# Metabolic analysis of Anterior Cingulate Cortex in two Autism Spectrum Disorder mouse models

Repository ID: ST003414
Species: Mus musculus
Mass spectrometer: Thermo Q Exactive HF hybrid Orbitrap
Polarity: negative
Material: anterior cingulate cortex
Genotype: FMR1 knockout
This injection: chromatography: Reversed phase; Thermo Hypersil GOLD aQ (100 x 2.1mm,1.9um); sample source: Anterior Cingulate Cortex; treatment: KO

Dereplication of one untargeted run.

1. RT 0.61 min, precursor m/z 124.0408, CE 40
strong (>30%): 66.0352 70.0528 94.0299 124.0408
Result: Composition C6H6NO2-; not identified further. Confidence 0.98.
Assigned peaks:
66.0352 C4H4N-
94.0299 C5H4NO-
124.0408 C6H6NO2- (precursor)

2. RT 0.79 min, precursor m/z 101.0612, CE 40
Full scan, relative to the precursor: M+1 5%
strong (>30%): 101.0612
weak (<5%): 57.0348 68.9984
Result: Likely formula C5H10O2 ([M-H]-, ion C5H9O2-). Confidence 0.99.
Candidates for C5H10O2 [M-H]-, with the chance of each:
Pivalic acid, CC(C)(C)C(=O)O, p=0.30
isovalerate, CC(C)CC(=O)O, p=0.17
2-methylbutanoate, CCC(C)C(=O)O, p=0.13
not listed, p=0.40
Assigned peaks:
57.0348 C3H5O-
101.0612 C5H9O2- (precursor)

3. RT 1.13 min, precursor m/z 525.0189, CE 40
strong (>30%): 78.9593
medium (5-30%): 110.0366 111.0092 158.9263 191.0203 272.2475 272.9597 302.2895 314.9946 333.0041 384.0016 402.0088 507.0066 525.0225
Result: Likely formula C11H21N4O14P3 ([M-H]-, ion C11H20N4O14P3-). Class: Pyrimidine nucleotides. Confidence 0.94.
Candidates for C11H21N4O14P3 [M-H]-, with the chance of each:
NCCOP(=O)(O)OP(=O)(O)OP(=O)(O)OCC1OC(n2ccc(N)nc2=O)C(O)C1O (in silico), p=0.20
NCCOP(=O)(OCC1OC(n2ccc(N)nc2=O)C(O)C1O)OP(=O)(O)OP(=O)(O)O (in silico), p=0.04
not listed, p=0.76
Assigned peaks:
78.9593 O3P-
110.0366 C4H4N3O-
111.0092 C5H3O3-
191.0203 C6H7O7-
314.9946 C10H9N2O6P2-
333.0041 C3H16N2O10P3-
384.0016 C9H12N3O10P2-
525.0225 C11H20N4O14P3- (precursor)

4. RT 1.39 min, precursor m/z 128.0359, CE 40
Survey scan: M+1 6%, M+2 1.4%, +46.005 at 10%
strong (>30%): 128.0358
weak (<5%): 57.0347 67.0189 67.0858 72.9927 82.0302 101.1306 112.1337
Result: Composition C5H6NO3-; not identified further. Confidence 1.00.
Assigned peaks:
57.0347 C3H5O-
67.0189 C4H3O-
72.9927 C2HO3-
82.0302 C4H4NO-
128.0358 C5H6NO3- (precursor)

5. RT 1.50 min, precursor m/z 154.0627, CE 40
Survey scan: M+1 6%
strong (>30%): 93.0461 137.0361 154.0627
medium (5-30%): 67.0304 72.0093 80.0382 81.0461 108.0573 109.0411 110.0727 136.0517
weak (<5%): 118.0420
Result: Neutral formula C6H9N3O2 ([M-H]-); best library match histidine, SMILES NC(Cc1c[nH]cn1)C(=O)O.
Assigned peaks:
67.0304 C3H3N2-
72.0093 C2H2NO2-
80.0382 C4H4N2-•
81.0461 C4H5N2- from *Cc1c[nH]cn1
93.0461 C5H5N2-
108.0573 C5H6N3-
109.0411 C5H5N2O-
110.0727 C5H8N3-
118.0420 C6H4N3-
136.0517 C6H6N3O-
137.0361 C6H5N2O2-
154.0627 C6H8N3O2- (precursor)

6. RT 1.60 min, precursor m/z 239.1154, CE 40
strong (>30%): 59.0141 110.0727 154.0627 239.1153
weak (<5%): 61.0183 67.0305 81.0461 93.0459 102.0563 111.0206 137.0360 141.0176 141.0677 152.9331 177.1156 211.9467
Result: Likely formula C10H16N4O3 ([M-H]-, ion C10H15N4O3-). Confidence 1.00.
Candidates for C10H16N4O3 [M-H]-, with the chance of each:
Homocarnosine, NCCCC(=O)NC(Cc1cnc[nH]1)C(=O)O, p=0.24
2-(2-aminobutanoylamino)-3-(1H-imidazol-5-yl)propanoic acid, CCC(N)C(=O)NC(Cc1cnc[nH]1)C(=O)O, p=0.03
not listed, p=0.73
Assigned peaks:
59.0141 C2H3O2-
110.0727 C5H8N3-
111.0206 C4H3N2O2-
137.0360 C6H5N2O2-
154.0627 C6H8N3O2-
239.1153 C10H15N4O3- (precursor)

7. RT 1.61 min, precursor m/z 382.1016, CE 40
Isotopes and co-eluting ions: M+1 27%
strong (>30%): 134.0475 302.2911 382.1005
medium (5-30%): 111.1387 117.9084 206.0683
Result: Likely formula C14H17N5O8 ([M-H]-, ion C14H16N5O8-). Confidence 0.91.
Candidates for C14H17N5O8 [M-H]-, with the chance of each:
S-N6-succinyladenosine, O=C(O)CC(Nc1ncnc2c1ncn2C1OC(CO)C(O)C1O)C(=O)O, p=0.40
CC(C(=O)O)(C(=O)O)C1(n2cnc3c(N)ncnc32)OC(CO)C(O)C1O, p=0.03
not listed, p=0.57
Assigned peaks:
134.0475 C5H4N5-
206.0683 C8H8N5O2-
382.1005 C14H16N5O8- (precursor)

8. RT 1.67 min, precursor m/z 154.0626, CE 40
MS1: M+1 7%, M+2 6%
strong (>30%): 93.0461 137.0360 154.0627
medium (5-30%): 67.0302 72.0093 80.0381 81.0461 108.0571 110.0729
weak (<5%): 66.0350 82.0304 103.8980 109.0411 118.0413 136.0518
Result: histidine, C6H9N3O2, [M-H]-, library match (level 2). SMILES NC(Cc1c[nH]cn1)C(=O)O.
Assigned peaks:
66.0350 C4H4N-
67.0302 C3H3N2-
72.0093 C2H2NO2-
80.0381 C4H4N2-•
81.0461 C4H5N2- from *Cc1c[nH]cn1
93.0461 C5H5N2-
108.0571 C5H6N3-
109.0411 C5H5N2O-
110.0729 C5H8N3-
118.0413 C6H4N3-
136.0518 C6H6N3O-
137.0360 C6H5N2O2-
154.0627 C6H8N3O2- (precursor)

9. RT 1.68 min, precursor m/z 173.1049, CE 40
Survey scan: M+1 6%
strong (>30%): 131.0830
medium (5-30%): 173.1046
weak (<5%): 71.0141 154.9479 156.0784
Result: Composition C6H13N4O2-; not identified further. Confidence 1.00.
Assigned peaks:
131.0830 C5H11N2O2-
173.1046 C6H13N4O2- (precursor)

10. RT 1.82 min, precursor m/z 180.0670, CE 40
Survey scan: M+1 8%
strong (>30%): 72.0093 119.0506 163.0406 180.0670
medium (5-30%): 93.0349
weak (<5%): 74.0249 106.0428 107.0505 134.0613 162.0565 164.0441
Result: Putatively Tyrosine (C9H11NO3, [M-H]-): NC(Cc1ccc(O)cc1)C(=O)O.
Assigned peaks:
72.0093 C2H2NO2-
74.0249 C2H4NO2- glycinate
93.0349 C6H5O- from *c1ccc(O)cc1
107.0505 C7H7O- from *Cc1ccc(O)cc1
119.0506 C8H7O-
134.0613 C8H8NO-
162.0565 C9H8NO2-
163.0406 C9H7O3-
180.0670 C9H10NO3- (precursor)

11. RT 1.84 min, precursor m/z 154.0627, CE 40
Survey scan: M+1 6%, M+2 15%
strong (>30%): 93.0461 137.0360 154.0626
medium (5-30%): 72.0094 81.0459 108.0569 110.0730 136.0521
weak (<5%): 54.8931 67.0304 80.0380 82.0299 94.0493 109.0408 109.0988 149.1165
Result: C6H9N3O2, seen as [M-H]-. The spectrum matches histidine, NC(Cc1c[nH]cn1)C(=O)O (MSI level 2).
Assigned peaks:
67.0304 C3H3N2-
72.0094 C2H2NO2-
81.0459 C4H5N2- from *Cc1c[nH]cn1
93.0461 C5H5N2-
108.0569 C5H6N3-
109.0408 C5H5N2O-
110.0730 C5H8N3-
136.0521 C6H6N3O-
137.0360 C6H5N2O2-
154.0626 C6H8N3O2- (precursor)

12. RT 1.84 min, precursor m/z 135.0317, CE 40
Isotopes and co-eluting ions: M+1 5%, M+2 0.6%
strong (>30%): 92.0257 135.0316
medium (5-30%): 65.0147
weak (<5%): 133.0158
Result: Composition C5H3N4O-; not identified further. Class: Imidazopyrimidines. Confidence 1.00.
Assigned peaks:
65.0147 C3HN2-
92.0257 C4H2N3-
135.0316 C5H3N4O- (precursor)

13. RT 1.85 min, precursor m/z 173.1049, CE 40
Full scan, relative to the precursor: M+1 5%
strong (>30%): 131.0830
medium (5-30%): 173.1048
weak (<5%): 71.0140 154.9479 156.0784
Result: Composition C6H13N4O2-; not identified further. Confidence 1.00.
Assigned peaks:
131.0830 C5H11N2O2-
173.1048 C6H13N4O2- (precursor)

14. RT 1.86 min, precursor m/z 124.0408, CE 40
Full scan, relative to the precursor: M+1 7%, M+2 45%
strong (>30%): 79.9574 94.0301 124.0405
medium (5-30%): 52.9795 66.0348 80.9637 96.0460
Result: Composition C6H6NO2-; not identified further. Confidence 1.00.
Assigned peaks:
66.0348 C4H4N-
94.0301 C5H4NO-
96.0460 C5H6NO-
124.0405 C6H6NO2- (precursor)

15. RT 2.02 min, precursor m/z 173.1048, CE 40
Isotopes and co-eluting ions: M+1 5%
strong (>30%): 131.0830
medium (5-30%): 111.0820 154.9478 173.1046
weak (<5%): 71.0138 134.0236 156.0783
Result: Best structure, with high confidence: Arginine, NC(N)=NCCCC(N)C(=O)O (C6H14N4O2, [M-H]-). Confidence 0.91.
Candidates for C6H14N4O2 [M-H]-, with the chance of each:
Arginine, NC(N)=NCCCC(N)C(=O)O, p=0.91
not listed, p=0.09
Assigned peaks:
131.0830 C5H11N2O2-
173.1046 C6H13N4O2- (precursor)

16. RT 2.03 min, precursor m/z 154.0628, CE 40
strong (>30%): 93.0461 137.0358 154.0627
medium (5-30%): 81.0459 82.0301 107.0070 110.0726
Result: Composition C6H8N3O2-; not identified further. Confidence 1.00.
Assigned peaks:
81.0459 C4H5N2-
82.0301 C4H4NO-
93.0461 C5H5N2-
110.0726 C5H8N3-
137.0358 C6H5N2O2-
154.0627 C6H8N3O2- (precursor)

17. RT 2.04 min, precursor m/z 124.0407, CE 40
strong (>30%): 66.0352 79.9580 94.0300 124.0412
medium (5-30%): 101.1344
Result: Composition C6H6NO2-; not identified further. Confidence 1.00.
Assigned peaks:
66.0352 C4H4N-
94.0300 C5H4NO-
124.0412 C6H6NO2- (precursor)

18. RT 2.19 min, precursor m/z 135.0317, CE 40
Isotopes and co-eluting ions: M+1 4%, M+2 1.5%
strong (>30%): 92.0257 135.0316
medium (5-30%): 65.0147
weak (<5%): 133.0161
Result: Composition C5H3N4O-; not identified further. Class: Imidazopyrimidines. Confidence 1.00.
Assigned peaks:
65.0147 C3HN2-
92.0257 C4H2N3-
135.0316 C5H3N4O- (precursor)

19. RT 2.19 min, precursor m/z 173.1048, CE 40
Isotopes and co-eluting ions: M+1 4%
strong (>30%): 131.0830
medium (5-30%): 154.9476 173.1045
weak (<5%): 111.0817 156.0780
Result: Best structure, with high confidence: Arginine, NC(N)=NCCCC(N)C(=O)O (C6H14N4O2, [M-H]-). Confidence 0.92.
Candidates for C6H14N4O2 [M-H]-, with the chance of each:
Arginine, NC(N)=NCCCC(N)C(=O)O, p=0.92
not listed, p=0.08
Assigned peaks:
131.0830 C5H11N2O2-
173.1045 C6H13N4O2- (precursor)

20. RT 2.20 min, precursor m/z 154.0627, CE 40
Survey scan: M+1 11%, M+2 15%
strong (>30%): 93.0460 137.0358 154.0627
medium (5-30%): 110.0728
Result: Composition C6H8N3O2-; not identified further. Confidence 1.00.
Assigned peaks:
93.0460 C5H5N2-
110.0728 C5H8N3-
137.0358 C6H5N2O2-
154.0627 C6H8N3O2- (precursor)

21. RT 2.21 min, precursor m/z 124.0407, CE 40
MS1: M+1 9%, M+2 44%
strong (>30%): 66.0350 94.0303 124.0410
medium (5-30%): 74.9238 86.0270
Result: Composition C6H6NO2-; not identified further. Confidence 1.00.
Assigned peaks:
66.0350 C4H4N-
94.0303 C5H4NO-
124.0410 C6H6NO2- (precursor)

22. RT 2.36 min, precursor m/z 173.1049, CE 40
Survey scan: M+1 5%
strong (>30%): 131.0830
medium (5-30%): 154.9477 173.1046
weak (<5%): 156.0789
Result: Best structure, with high confidence: Arginine, NC(N)=NCCCC(N)C(=O)O (C6H14N4O2, [M-H]-). Confidence 0.92.
Candidates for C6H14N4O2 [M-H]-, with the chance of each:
Arginine, NC(N)=NCCCC(N)C(=O)O, p=0.92
not listed, p=0.08
Assigned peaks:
131.0830 C5H11N2O2-
173.1046 C6H13N4O2- (precursor)

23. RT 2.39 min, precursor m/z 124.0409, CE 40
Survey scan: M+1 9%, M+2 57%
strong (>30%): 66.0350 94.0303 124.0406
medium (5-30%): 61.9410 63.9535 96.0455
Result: Composition C6H6NO2-; not identified further. Class: Organooxygen compounds. Confidence 1.00.
Assigned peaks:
66.0350 C4H4N-
94.0303 C5H4NO-
96.0455 C5H6NO-
124.0406 C6H6NO2- (precursor)

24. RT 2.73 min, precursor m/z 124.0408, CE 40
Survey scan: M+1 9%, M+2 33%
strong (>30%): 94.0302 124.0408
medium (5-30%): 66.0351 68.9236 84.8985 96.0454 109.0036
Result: Composition C6H6NO2-; not identified further. Confidence 1.00.
Assigned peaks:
66.0351 C4H4N-
94.0302 C5H4NO-
96.0454 C5H6NO-
124.0408 C6H6NO2- (precursor)

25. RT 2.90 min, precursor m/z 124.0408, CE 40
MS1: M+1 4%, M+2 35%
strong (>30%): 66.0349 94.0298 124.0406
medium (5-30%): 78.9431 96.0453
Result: Composition C6H6NO2-; not identified further. Confidence 1.00.
Assigned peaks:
66.0349 C4H4N-
94.0298 C5H4NO-
96.0453 C5H6NO-
124.0406 C6H6NO2- (precursor)
